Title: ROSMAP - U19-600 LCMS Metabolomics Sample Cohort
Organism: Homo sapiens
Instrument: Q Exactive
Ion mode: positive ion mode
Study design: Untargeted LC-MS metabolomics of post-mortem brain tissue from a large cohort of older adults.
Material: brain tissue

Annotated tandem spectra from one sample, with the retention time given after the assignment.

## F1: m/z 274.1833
(137.1326,100%) C10H17+ loss of C4H11NO2S
(81.0705,39%) C6H9+ loss of C8H19NO2S
(161.1323,36%) C12H17+ loss of C2H11NO2S
(95.0859,30%) C7H11+ loss of C7H17NO2S
(179.1430,27%) C12H19O+ loss of C2H9NOS
(164.9298,17%)
(119.0858,17%) C9H11+ loss of C5H17NO2S
(135.1167,14%) C10H15+ loss of C4H13NO2S
(67.0549,14%) C5H7+
(133.1011,13%) C10H13+ loss of C4H15NO2S
(138.1359,11%)
(257.1562,10%)
(123.9634,9%)
(93.0703,9%) C7H9+ loss of C7H19NO2S
(180.1464,8%)
(158.9763,8%)
(221.2571,8%)
(252.9430,8%)
(172.9765,7%)
(223.0399,7%)
Identity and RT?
Ion formula C14H28NO2S+; adduct and structure open. (p = 0.96). It comes off at 3.9 min.

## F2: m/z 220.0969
(174.0913,100%) C11H12NO+ loss of CH2O2
(220.0968,71%) C12H14NO3+ precursor
(105.0702,36%) C8H9+ loss of C4H5NO3
(120.0810,21%) C8H10N+ loss of C4H4O3
(156.0808,20%) C11H10N+ loss of CH2O2 + H2O
(146.0965,17%) C10H12N+ loss of C2H2O3
(175.0946,15%)
(130.0652,14%) C9H8N+ loss of C3H6O3
(107.0495,9%) C7H7O+ loss of C5H7NO2
(129.0700,9%) C10H9+ loss of C2H5NO3
(131.0492,9%) C9H7O+ loss of C3H7NO2
(90.9772,8%)
(113.0600,8%) C6H9O2+ loss of C6H5NO
(68.0502,6%) C4H6N+ loss of C8H8O3
(79.0548,6%) C6H7+ loss of C6H7NO3
(91.0547,5%) C7H7+ loss of C5H7NO3
(103.0546,5%) C8H7+ loss of C4H7NO3
(72.0450,5%) C3H6NO+ loss of C9H8O2
(144.0808,4%) C10H10N+ loss of C2H4O3
(176.0707,4%)
(106.0734,4%)
(119.0495,3%)
(147.0996,3%)
What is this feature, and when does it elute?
Ion formula C12H14NO3+; adduct and structure open. (p = 0.99). It comes off at 2.8 min.

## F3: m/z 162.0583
(116.0167,100%) C4H6NOS+ loss of C2H6O
(88.0220,75%) C3H6NS+ loss of C3H6O2
(116.0708,52%) C5H10NO2+ loss of CH2S
(139.9821,45%)
(120.9663,44%)
(98.0605,42%) C5H8NO+ loss of CH4OS
(103.0394,38%)
(84.9602,29%)
(60.0816,26%) C3H10N+ loss of C3H2O2S
(122.0272,25%) C3H8NO2S+ loss of C3H4
(116.9663,24%)
(84.0450,21%) C4H6NO+ loss of C2H6OS
(58.0659,19%) C3H8N+ loss of C3H4O2S
(90.0555,18%) C3H8NO2+ loss of C3H4S
(85.0290,18%) C4H5O2+ loss of C2H7NS
(76.0222,15%) C2H6NS+ loss of C4H6O2
(99.0444,14%) C5H7O2+ loss of CH5NS
(81.0341,14%) C5H5O+ loss of CH7NOS
(134.0269,14%) C4H8NO2S+ loss of C2H4
(145.0317,14%) C6H9O2S+ loss of NH3
(144.0657,13%)
(117.0548,12%)
(105.0339,11%)
(58.9958,10%) C2H3S+ loss of C4H9NO2
(102.0919,10%) C5H12NO+ loss of COS
(116.0532,10%) C5H10NS+ loss of CH2O2
(139.0292,10%)
(86.9905,9%) C3H3OS+ loss of C3H9NO
Annotation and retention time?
Ion formula C6H12NO2S+; adduct and structure open. (p = 0.97). It comes off at 0.4 min.

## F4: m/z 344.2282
(89.0602,100%) C4H9O2+
(187.1077,88%)
(133.0860,64%) C6H13O3+
(72.0815,42%)
(86.0970,30%)
(327.2014,21%) C14H31O8+ loss of NH3
(177.1122,14%) C8H17O4+ loss of C6H17NO4
(215.1024,12%)
(70.0659,10%)
(88.0398,8%)
(142.0862,8%)
(169.0972,8%)
(214.1186,7%)
(127.0868,7%)
(60.0452,6%)
(106.0503,5%)
(246.1446,5%)
(90.0637,5%)
(229.1186,4%)
(132.1019,4%)
(134.0895,4%)
(116.0710,4%)
(197.0922,3%)
Annotation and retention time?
Ion formula C14H34NO8+; adduct and structure open. (p = 1.00). It comes off at 2.2 min.

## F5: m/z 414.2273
(119.0857,100%) C9H11+
(74.0971,37%)
(135.0806,16%) C9H11O+
(120.0890,11%)
(159.1171,6%) C12H15+
(91.8884,6%)
(129.0548,5%) C6H9O3+
(90.9772,5%)
(107.0859,4%) C8H11+
(133.0651,3%)
(80.9482,3%)
Annotation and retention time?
Ion formula C24H32NO5+; adduct and structure open. (p = 0.99). It comes off at 5.6 min.

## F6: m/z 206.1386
(76.0764,100%) C3H10NO+ loss of C6H10O3
(206.1387,51%) C9H20NO4+ precursor
(188.1281,28%) C9H18NO3+ loss of H2O
(102.0554,21%) C4H8NO2+ loss of C5H12O2
(170.1175,16%) C9H16NO2+ loss of 2 H2O
(109.0287,13%) C6H5O2+ loss of C3H15NO2
(58.0659,12%) C3H8N+ loss of C6H12O4
(74.0243,12%) C2H4NO2+ loss of C7H16O2
(184.9696,11%)
(137.0458,10%)
(120.0810,7%) C8H10N+ loss of CH10O4
(95.0497,7%) C6H7O+ loss of C3H13NO3
(156.9749,6%)
(202.9799,5%)
(81.0341,5%) C5H5O+ loss of C4H15NO3
(146.9819,5%)
(84.9603,5%)
(103.0758,5%) C5H11O2+ loss of C4H9NO2
(71.0499,4%) C4H7O+ loss of C5H13NO3
(146.0270,4%)
(100.0219,4%)
(201.9327,4%)
(84.0449,4%)
(116.0531,3%)
Which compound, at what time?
Ion C9H20NO4+, likely [M+H]+ of C9H19NO4; structure open. (p = 0.96). It comes off at 0.6 min.
Possible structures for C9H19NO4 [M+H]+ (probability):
  Dexpanthenol, CC(C)(CO)C(O)C(=O)NCCCO 0.47
  CC(O)CNC(=O)C(O)C(C)(C)CO (in silico) 0.04
  4,4-dihydroxy-N-(3-hydroxypropyl)-3,3-dimethylbutanamide, CC(C)(CC(=O)NCCCO)C(O)O 0.03
  none of these 0.46

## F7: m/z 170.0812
(170.0812,100%) C8H12NO3+ precursor
(124.0759,43%) C7H10NO+ loss of CH2O2
(70.0658,36%) C4H8N+ loss of C4H4O3
(142.0863,25%) C7H12NO2+ loss of CO
(96.0812,14%) C6H10N+ loss of C2H2O3
(100.1125,13%)
(148.9770,10%)
(130.9666,10%)
(114.0917,10%) C6H12NO+ loss of C2O2
(142.1465,4%)
(106.0655,4%) C7H8N+ loss of CH2O2 + H2O
(125.0792,4%)
(86.0970,3%) C5H12N+ loss of C3O3
(107.9508,3%)
(89.0714,2%)
(56.0503,2%) C3H6N+ loss of C5H6O3
(84.0449,2%) C4H6NO+ loss of C4H6O2
(125.9611,2%)
(89.9404,2%)
(143.0897,2%)
(71.0692,2%)
(72.0451,1%)
(72.0814,1%)
(130.0500,1%)
Which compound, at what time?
Ion formula C8H12NO3+; adduct and structure open. (p = 0.98). It comes off at 0.6 min.

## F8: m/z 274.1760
(161.0920,100%) C6H13N2O3+ loss of C6H11NO
(86.0970,70%) C5H12N+ loss of C7H12N2O4
(144.0656,68%) C6H10NO3+ loss of C6H14N2O
(85.0289,27%) C4H5O2+ loss of C8H19N3O2
(274.1759,14%) C12H24N3O4+ precursor
(84.0450,12%) C4H6NO+ loss of C8H18N2O3
(229.9275,11%)
(252.9186,11%)
(154.9415,11%)
(257.1503,8%) C12H21N2O4+ loss of NH3
(162.0952,7%)
(172.9526,7%)
(252.9434,7%)
(145.0689,7%)
(87.1004,6%)
(113.0003,4%)
(69.0705,4%)
(60.0817,4%)
(64.8913,3%)
(158.0269,3%)
Annotation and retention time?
Ion C12H24N3O4+, likely [M+H]+ of C12H23N3O4; structure open. Likely class: Carboxylic acids and derivatives. (p = 0.95). It comes off at 0.9 min.
Possible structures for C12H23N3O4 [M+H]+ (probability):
  COC(=O)C(CCC(N)=O)NC(=O)C(N)CC(C)C (in silico) 0.13
  CCC(C)C(N)C(=O)NC(CCC(N)=O)C(=O)OC (in silico) 0.05
  none of these 0.82

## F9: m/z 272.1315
(93.0704,100%) C7H9+ loss of C6H13NO3S
(133.1013,82%) C10H13+ loss of C3H9NO3S
(272.1313,73%) C13H22NO3S+ precursor
(151.1118,18%) C10H15O+ loss of C3H7NO2S
(107.0859,15%) C8H11+ loss of C5H11NO3S
(125.0422,15%) C7H9S+ loss of C6H13NO3
(134.1047,9%)
(105.0702,8%) C8H9+ loss of C5H13NO3S
(94.0738,8%)
(125.0962,7%) C8H13O+ loss of C5H9NO2S
(168.1384,7%) C10H18NO+ loss of C3H4O2S
(91.0548,7%) C7H7+ loss of C6H15NO3S
(149.0961,7%) C10H13O+ loss of C3H9NO2S
(81.0705,7%) C6H9+ loss of C7H13NO3S
(214.0901,6%) C10H16NO2S+ loss of C3H6O
(165.0732,5%) C10H13S+ loss of C3H9NO3
(122.0271,5%) C3H8NO2S+ loss of C10H14O
(183.0837,5%) C10H15OS+ loss of C3H7NO2
(131.0854,5%) C10H11+ loss of C3H11NO3S
(109.1015,4%) C8H13+ loss of C5H9NO3S
(76.0222,4%)
(160.0426,4%)
(254.1208,4%)
Identity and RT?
Best ion formula, uncertain: C13H22NO3S+. (p = 0.78). It comes off at 2.8 min.

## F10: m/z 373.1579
(178.0321,100%) C9H8NOS+ loss of C11H17NO2
(72.0814,15%)
(373.1578,12%) C20H25N2O3S+ precursor
(179.0356,10%)
(150.0372,5%) C8H8NS+
(223.0898,4%) C11H15N2OS+ loss of C9H10O2
Annotation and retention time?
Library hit: Desacetyldiltiazem; C20H24N2O3S; [M+H]+; c1cc(C2Sc3ccccc3N(CCN(C)C)C(=O)C2O)ccc1OC. It comes off at 3.2 min.

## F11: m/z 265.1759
(220.1179,100%) C9H18NO5+ loss of C2H7N
(90.0555,63%) C3H8NO2+ loss of C8H17NO3
(202.1073,26%) C9H16NO4+ loss of C2H9NO
(221.1213,12%)
(184.0970,11%) C9H14NO3+ loss of C2H11NO2
(116.0346,6%) C4H6NO3+ loss of C7H19NO2
(72.0451,6%) C3H6NO+ loss of C8H19NO4
(203.1106,6%)
(70.0658,5%) C4H8N+ loss of C7H17NO5
(124.0759,4%) C7H10NO+ loss of C4H15NO4
(85.0654,4%)
(91.0588,3%)
Identity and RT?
Ion formula C11H25N2O5+; adduct and structure open. (p = 1.00). It comes off at 0.6 min.

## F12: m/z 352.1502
(120.0810,100%) C8H10N+
(223.1077,20%) C11H15N2O3+ loss of C5H7NO3
(121.0843,12%)
(72.0816,8%) C4H10N+
(143.1179,6%) C7H15N2O+
(84.0449,5%) C4H6NO+
(116.0712,5%) C5H10NO2+
(136.0760,3%)
(277.1192,3%)
Identity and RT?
Ion C16H22N3O6+, likely [M+H]+ of C16H21N3O6; structure open. (p = 0.96). It comes off at 1.4 min.
Possible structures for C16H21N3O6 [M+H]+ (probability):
  NC(CCC(=O)NC(Cc1ccccc1)C(=O)NCC(=O)O)C(=O)O (in silico) 0.20
  Glu-Phe-Gly, NC(CCC(=O)O)C(=O)NC(Cc1ccccc1)C(=O)NCC(=O)O 0.04
  Gly-Phe-Glu, NCC(=O)NC(Cc1ccccc1)C(=O)NC(CCC(=O)O)C(=O)O 0.03
  none of these 0.73

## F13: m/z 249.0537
(203.0485,100%) C7H11N2O3S+ loss of CH2O2
(88.0398,32%) C3H6NO2+ loss of C5H7NO3S
(146.0271,30%) C5H8NO2S+ loss of C3H5NO3
(144.0655,30%) C6H10NO3+ loss of C2H3NO2S
(70.0658,25%) C4H8N+ loss of C4H5NO5S
(100.0220,22%) C4H6NS+ loss of C4H7NO5
(162.0220,19%) C5H8NO3S+ loss of C3H5NO2
(172.0428,18%) C7H10NO2S+ loss of CH3NO3
(134.0449,17%) C4H8NO4+ loss of C4H5NOS
(116.0168,16%) C4H6NOS+ loss of C4H7NO4
(118.0866,10%) C5H12NO2+ loss of C3HNO3S
(186.0221,9%) C7H8NO3S+ loss of CH5NO2
(144.0118,9%) C5H6NO2S+ loss of C3H7NO3
(249.0544,9%) C8H13N2O5S+ precursor
(122.0274,9%) C3H8NO2S+ loss of C5H5NO3
(204.0523,9%)
(157.0432,8%) C6H9N2OS+ loss of C2H4O4
(111.0445,7%) C6H7O2+ loss of C2H6N2O3S
(161.0267,6%) C6H9O3S+ loss of C2H4N2O2
(86.0970,6%) C5H12N+ loss of C3HNO5S
(185.0559,6%) C7H9N2O4+ loss of CH4OS
(169.0609,6%) C7H9N2O3+ loss of CH4O2S
(204.0869,6%)
(110.0718,6%)
(70.0295,5%) C3H4NO+ loss of C5H9NO4S
(189.0513,5%) C6H9N2O5+ loss of C2H4S
(76.0401,5%) C2H6NO2+ loss of C6H7NO3S
(58.9958,5%) C2H3S+ loss of C6H10N2O5
Which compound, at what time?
Ion C8H13N2O5S+, likely [M+H]+ of C8H12N2O5S; structure open. (p = 0.91). It comes off at 0.4 min.
Possible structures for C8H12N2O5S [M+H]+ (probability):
  CC1(C(=O)O)NC(C(=O)NCC(=O)O)CS1 (in silico) 0.11
  O=C(O)CNC(=O)C1CSCC(C(=O)O)N1 (in silico) 0.08
  none of these 0.81

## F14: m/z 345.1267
(178.0321,100%) C9H8NOS+ loss of C9H13NO2
(220.0967,37%) C12H14NO3+ loss of C6H7NS
(195.0586,34%) C9H11N2OS+ loss of C9H10O2
(192.1019,11%) C11H14NO2+ loss of C7H7NOS
(150.0372,10%) C8H8NS+ loss of C10H13NO3
(179.0356,9%)
(191.0941,4%)
(221.1001,4%)
(152.0529,3%)
(345.1263,3%) C18H21N2O3S+ precursor
Which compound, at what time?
Ion C18H21N2O3S+, likely [M+H]+ of C18H20N2O3S; structure open. (p = 0.97). It comes off at 3.1 min.
Possible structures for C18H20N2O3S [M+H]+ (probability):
  COc1ccc(C2Sc3ccccc3N(CCN)C(=O)C2O)cc1 (in silico) 0.22
  none of these 0.78

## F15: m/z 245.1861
(72.0815,100%) C4H10N+ loss of C8H15NO3
(146.1176,69%) C7H16NO2+ loss of C5H9NO
(74.0971,46%) C4H12N+ loss of C8H13NO3
(124.0871,45%)
(86.0970,29%) C5H12N+ loss of C7H13NO3
(91.8883,7%)
(55.0550,7%) C4H7+ loss of C8H18N2O3
(245.1861,7%) C12H25N2O3+ precursor
(73.0849,5%)
(147.1213,5%)
(169.0861,5%)
(101.0601,4%)
(123.0808,4%)
(160.1105,4%)
(121.1017,4%)
(193.1218,3%)
(79.0549,3%)
Annotation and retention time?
Ion C12H25N2O3+, likely [M+H]+ of C12H24N2O3; structure open. Likely class: Carboxylic acids and derivatives. (p = 0.95). It comes off at 2.6 min.
Possible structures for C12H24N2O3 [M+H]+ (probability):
  COC(=O)C(CC(C)C)NC(=O)C(N)C(C)C 0.17
  none of these 0.83
